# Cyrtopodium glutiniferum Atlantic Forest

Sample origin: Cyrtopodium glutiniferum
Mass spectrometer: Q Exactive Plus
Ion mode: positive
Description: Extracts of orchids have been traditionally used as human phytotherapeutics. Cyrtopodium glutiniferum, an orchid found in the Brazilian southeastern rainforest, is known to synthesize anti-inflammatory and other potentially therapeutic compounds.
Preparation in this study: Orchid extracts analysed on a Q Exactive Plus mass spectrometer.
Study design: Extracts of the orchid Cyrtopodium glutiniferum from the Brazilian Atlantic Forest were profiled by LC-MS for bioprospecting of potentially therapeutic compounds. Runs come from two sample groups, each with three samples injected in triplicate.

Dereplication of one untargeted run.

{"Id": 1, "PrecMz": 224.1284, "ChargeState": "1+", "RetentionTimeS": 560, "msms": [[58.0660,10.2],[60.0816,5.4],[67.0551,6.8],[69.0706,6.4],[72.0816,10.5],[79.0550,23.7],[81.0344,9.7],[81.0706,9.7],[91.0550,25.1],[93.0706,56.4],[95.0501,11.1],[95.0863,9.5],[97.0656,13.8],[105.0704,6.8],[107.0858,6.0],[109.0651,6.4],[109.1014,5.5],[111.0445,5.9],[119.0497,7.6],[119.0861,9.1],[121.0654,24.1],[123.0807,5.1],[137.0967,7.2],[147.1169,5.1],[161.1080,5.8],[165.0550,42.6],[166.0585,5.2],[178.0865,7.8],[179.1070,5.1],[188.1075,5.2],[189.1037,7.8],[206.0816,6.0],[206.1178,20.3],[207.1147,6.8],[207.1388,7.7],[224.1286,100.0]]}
Ion formula C12H18NO3+; adduct and structure open. (p = 0.98).
Assigned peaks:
  58.0660 C3H8N+
  60.0816 C3H10N+
  67.0551 C5H7+
  69.0706 C5H9+
  72.0816 C4H10N+
  79.0550 C6H7+
  81.0344 C5H5O+
  81.0706 C6H9+
  91.0550 C7H7+
  93.0706 C7H9+
  95.0501 C6H7O+
  95.0863 C7H11+
  97.0656 C6H9O+
  105.0704 C8H9+
  107.0858 C8H11+
  109.0651 C7H9O+
  109.1014 C8H13+
  111.0445 C6H7O2+
  119.0497 C8H7O+
  119.0861 C9H11+
  121.0654 C8H9O+
  123.0807 C8H11O+
  137.0967 C9H13O+
  147.1169 C11H15+
  165.0550 C9H9O3+
  178.0865 C10H12NO2+
  179.1070 C11H15O2+
  188.1075 C12H14NO+
  206.1178 C12H16NO2+
  224.1286 C12H18NO3+ precursor

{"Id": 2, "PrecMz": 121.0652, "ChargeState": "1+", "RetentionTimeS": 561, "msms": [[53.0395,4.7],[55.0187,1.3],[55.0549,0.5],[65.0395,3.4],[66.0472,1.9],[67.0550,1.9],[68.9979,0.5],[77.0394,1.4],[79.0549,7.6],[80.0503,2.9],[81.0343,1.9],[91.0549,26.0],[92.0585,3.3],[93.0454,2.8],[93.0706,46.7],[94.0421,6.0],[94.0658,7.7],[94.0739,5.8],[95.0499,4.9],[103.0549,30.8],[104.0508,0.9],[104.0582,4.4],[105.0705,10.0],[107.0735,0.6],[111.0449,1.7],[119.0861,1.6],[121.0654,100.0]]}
Ion formula C8H9O+; adduct and structure open. (p = 1.00) May be an in-source fragment of 1.
Assigned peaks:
  53.0395 C4H5+
  65.0395 C5H5+
  67.0550 C5H7+
  79.0549 C6H7+
  91.0549 C7H7+
  93.0706 C7H9+
  94.0421 C6H6O+•
  95.0499 C6H7O+
  103.0549 C8H7+
  121.0654 C8H9O+ precursor

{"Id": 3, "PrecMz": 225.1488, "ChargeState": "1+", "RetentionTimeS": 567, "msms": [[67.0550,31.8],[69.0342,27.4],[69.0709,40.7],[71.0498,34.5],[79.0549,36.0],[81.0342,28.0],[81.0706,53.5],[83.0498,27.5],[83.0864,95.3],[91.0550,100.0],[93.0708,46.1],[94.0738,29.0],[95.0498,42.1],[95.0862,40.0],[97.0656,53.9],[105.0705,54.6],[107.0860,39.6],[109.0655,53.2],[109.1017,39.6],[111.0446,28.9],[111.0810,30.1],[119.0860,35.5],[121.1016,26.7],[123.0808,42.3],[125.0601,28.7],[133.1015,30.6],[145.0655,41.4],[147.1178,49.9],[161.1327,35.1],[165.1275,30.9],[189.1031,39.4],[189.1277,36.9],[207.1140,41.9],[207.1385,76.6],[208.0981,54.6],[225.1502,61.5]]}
Ion C13H21O3+, likely [M+H]+ of C13H20O3; structure open. (p = 0.85).
Structure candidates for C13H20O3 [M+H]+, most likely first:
  Methyl jasmonate, CCC=CCC1C(=O)CCC1CC(=O)OC 0.16
  6-[(E)-but-1-enyl]-5-[(Z)-but-2-enyl]-4-hydroxyoxan-2-one, CC=CCC1C(O)CC(=O)OC1C=CCC 0.05
  none of these 0.79
Assigned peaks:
  67.0550 C5H7+
  69.0342 C4H5O+
  69.0709 C5H9+
  71.0498 C4H7O+
  79.0549 C6H7+
  81.0342 C5H5O+
  81.0706 C6H9+
  83.0498 C5H7O+
  83.0864 C6H11+
  91.0550 C7H7+
  93.0708 C7H9+
  95.0498 C6H7O+
  95.0862 C7H11+
  97.0656 C6H9O+
  105.0705 C8H9+
  107.0860 C8H11+
  109.0655 C7H9O+
  109.1017 C8H13+
  111.0446 C6H7O2+
  111.0810 C7H11O+
  119.0860 C9H11+
  121.1016 C9H13+
  123.0808 C8H11O+
  125.0601 C7H9O2+
  133.1015 C10H13+
  145.0655 C10H9O+
  147.1178 C11H15+
  161.1327 C12H17+
  165.1275 C11H17O+
  189.1277 C13H17O+
  207.1385 C13H19O2+
  225.1502 C13H21O3+ precursor

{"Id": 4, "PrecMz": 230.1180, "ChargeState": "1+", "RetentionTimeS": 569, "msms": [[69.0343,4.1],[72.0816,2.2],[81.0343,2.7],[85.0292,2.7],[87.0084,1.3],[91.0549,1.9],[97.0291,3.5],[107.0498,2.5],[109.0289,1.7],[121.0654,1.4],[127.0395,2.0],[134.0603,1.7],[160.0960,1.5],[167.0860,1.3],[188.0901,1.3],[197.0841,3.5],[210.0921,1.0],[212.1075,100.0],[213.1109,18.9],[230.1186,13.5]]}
Ion C14H16NO2+, likely [M+H]+ of C14H15NO2; structure open. (p = 0.97).
Structure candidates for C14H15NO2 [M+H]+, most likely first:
  4-[(2-hydroxy-2-phenylethyl)amino]phenol, Oc1ccc(NCC(O)c2ccccc2)cc1 0.19
  none of these 0.81
Assigned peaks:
  69.0343 C4H5O+
  212.1075 C14H14NO+
  230.1186 C14H16NO2+ precursor

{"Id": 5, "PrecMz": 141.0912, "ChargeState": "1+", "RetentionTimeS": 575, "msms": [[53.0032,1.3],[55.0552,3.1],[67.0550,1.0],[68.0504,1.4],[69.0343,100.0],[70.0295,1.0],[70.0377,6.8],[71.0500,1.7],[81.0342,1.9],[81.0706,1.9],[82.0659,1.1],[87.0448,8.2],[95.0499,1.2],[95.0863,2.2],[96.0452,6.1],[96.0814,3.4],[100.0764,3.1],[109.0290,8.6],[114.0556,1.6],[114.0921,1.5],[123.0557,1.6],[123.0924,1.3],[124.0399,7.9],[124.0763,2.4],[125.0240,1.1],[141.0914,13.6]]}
Ion formula C8H13O2+; adduct and structure open. (p = 1.00).
Assigned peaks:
  69.0343 C4H5O+
  87.0448 C4H7O2+
  141.0914 C8H13O2+ precursor
